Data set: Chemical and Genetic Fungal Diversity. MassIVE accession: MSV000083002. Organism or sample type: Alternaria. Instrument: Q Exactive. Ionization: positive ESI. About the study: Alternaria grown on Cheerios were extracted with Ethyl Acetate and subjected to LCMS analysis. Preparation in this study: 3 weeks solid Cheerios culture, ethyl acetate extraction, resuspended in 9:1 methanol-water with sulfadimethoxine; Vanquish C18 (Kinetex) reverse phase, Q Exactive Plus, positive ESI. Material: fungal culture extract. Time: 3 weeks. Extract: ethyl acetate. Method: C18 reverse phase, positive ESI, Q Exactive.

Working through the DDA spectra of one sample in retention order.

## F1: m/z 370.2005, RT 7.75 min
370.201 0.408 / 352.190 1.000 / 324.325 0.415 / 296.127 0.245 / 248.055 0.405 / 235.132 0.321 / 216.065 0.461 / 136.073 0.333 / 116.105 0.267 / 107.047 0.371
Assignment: The ion is C22H28NO4+.
Peaks:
216.065 C12H10NO3+
235.132 C14H19O3+
296.127 C18H18NO3+ (loss of C4H10O)
352.190 C22H26NO3+ (loss of H2O)
370.201 precursor

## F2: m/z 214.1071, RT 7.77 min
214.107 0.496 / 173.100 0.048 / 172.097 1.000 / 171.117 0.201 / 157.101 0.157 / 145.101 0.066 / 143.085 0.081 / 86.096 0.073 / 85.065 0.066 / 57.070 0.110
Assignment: C10H16NO4+; most likely C10H15NO4 as [M+H]+. No structure assigned.
Peaks:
57.070 C4H9+
85.065 C5H9O+
86.096 C5H12N+
172.097 C8H14NO3+ (loss of C2H2O)
214.107 precursor

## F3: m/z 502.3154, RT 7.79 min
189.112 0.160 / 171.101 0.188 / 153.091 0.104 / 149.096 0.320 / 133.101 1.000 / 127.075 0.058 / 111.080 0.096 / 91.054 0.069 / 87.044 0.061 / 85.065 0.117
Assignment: Level 3: C29H40O6 | [M+NH4]+ | CCCc1ccc(C2OC(C(O)CO)C3OC(c4ccc(CCC)cc4)OC(CCC)C3O2)cc1 or isomer. Class: Benzene and substituted derivatives.
Peaks:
85.065 C5H9O+
91.054 C7H7+
133.101 C10H13+
149.096 C10H13O+
153.091 C9H13O2+
171.101 C9H15O3+
189.112 C9H17O4+

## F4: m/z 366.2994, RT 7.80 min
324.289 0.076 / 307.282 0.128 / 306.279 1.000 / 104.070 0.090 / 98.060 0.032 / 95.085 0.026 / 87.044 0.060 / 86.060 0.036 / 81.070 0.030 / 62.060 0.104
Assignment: C22H40NO3+; most likely C22H39NO3 as [M+H]+. No structure assigned.
Peaks:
62.060 C2H8NO+
87.044 C4H7O2+
104.070 C4H10NO2+
306.279 C20H36NO+ (loss of C2H4O2)
324.289 C20H38NO2+ (loss of C2H2O)
Possible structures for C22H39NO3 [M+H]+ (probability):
CCCCCC=CCC=CCCCCCCCC(=O)NCCOC(C)=O (in silico) 0.22
something else 0.78

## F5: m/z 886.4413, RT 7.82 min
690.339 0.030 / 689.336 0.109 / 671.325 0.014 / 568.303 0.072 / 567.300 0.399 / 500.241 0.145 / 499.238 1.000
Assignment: Not annotated.

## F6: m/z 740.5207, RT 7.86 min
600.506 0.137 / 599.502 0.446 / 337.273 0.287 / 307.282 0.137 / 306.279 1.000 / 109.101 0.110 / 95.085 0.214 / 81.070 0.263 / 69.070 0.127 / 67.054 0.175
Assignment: PE 36:4, C41H74NO8P, [M+H]+; phosphatidylethanolamine by its class-specific fragments.
Peaks:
67.054 C5H7+
69.070 C5H9+
81.070 C6H9+
95.085 C7H11+
109.101 C8H13+
306.279 C20H36NO+
337.273 C21H37O3+
599.502 C39H67O4+

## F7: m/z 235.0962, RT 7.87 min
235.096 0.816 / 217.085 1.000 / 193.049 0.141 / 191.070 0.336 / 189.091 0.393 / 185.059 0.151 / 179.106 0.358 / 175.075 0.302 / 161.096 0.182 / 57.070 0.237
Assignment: C13H15O4+; most likely C13H14O4 as [M+H]+. No structure assigned.
Peaks:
57.070 C4H9+
161.096 C11H13O+ (loss of C2H2O3)
175.075 C11H11O2+ (loss of C2H4O2)
179.106 C11H15O2+ (loss of C2O2)
185.059 C12H9O2+ (loss of CH6O2)
189.091 C12H13O2+ (loss of CH2O2)
191.070 C11H11O3+ (loss of C2H4O)
193.049 C10H9O4+ (loss of C3H6)
217.085 C13H13O3+ (loss of H2O)
235.096 precursor

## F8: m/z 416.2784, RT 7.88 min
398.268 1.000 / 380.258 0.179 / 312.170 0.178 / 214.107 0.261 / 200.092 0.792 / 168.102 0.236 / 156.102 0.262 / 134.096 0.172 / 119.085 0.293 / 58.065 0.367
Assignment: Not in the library, but it fragments like a known compound (CCC(C)c1c(O)c(C(=O)C2C3C(C)CC(C)CC3C=CC2C2(C)OC2C)c(O)n1C) offset by -14.0157 = -CH2. That gives C25H37NO4 ([M+H]+). The link is tentative.
Peaks:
119.085 C9H11+
156.102 C8H14NO2+
168.102 C9H14NO2+
200.092 C9H14NO4+
214.107 C10H16NO4+
380.258 C25H34NO2+ (loss of 2 H2O)
398.268 C25H36NO3+ (loss of H2O)

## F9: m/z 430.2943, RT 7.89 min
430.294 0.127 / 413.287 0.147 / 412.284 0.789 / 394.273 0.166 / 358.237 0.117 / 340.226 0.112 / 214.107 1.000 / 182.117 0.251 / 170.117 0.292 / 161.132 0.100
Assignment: C26H39NO4, [M+H]+, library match (level 2). SMILES Oc1c(C(=O)C2C3C(C)CC(C)CC3C=CC2C2(C)OC2C)c(O)n(C)c1C(C)CC.
Peaks:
161.132 C12H17+
170.117 C9H16NO2+
182.117 C10H16NO2+
214.107 C10H16NO4+
340.226 C22H30NO2+ (loss of C4H10O2)
358.237 C22H32NO3+ (loss of C4H8O)
394.273 C26H36NO2+ (loss of 2 H2O)
412.284 C26H38NO3+ (loss of H2O)
430.294 precursor

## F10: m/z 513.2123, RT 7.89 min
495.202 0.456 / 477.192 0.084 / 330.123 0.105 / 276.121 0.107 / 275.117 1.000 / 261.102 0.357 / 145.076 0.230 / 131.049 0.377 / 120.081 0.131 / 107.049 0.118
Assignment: C29H29N4O5+; most likely C29H28N4O5 as [M+H]+. No structure assigned. Likely class: Carboxylic acids and derivatives.
Peaks:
107.049 C7H7O+
120.081 C8H10N+
131.049 C9H7O+
145.076 C9H9N2+
261.102 C17H13N2O+
275.117 C18H15N2O+
330.123 C20H16N3O2+
477.192 C29H25N4O3+ (loss of 2 H2O)
495.202 C29H27N4O4+ (loss of H2O)

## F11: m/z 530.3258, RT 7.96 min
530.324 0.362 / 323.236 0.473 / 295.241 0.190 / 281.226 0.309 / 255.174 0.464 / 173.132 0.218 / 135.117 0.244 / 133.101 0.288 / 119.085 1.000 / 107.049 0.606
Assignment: The ion is C34H44NO4+.
Peaks:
107.049 C7H7O+
119.085 C9H11+
133.101 C10H13+
135.117 C10H15+
173.132 C13H17+
255.174 C18H23O+
281.226 C21H29+
295.241 C22H31+
323.236 C23H31O+
530.324 precursor

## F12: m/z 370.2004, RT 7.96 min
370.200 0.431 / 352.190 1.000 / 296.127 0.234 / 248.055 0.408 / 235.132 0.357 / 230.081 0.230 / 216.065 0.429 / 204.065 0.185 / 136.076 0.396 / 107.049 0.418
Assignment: The ion is C22H28NO4+.
Peaks:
107.049 C7H7O+
136.076 C8H10NO+
204.065 C11H10NO3+
216.065 C12H10NO3+
230.081 C13H12NO3+
235.132 C14H19O3+
296.127 C18H18NO3+ (loss of C4H10O)
352.190 C22H26NO3+ (loss of H2O)
370.200 precursor
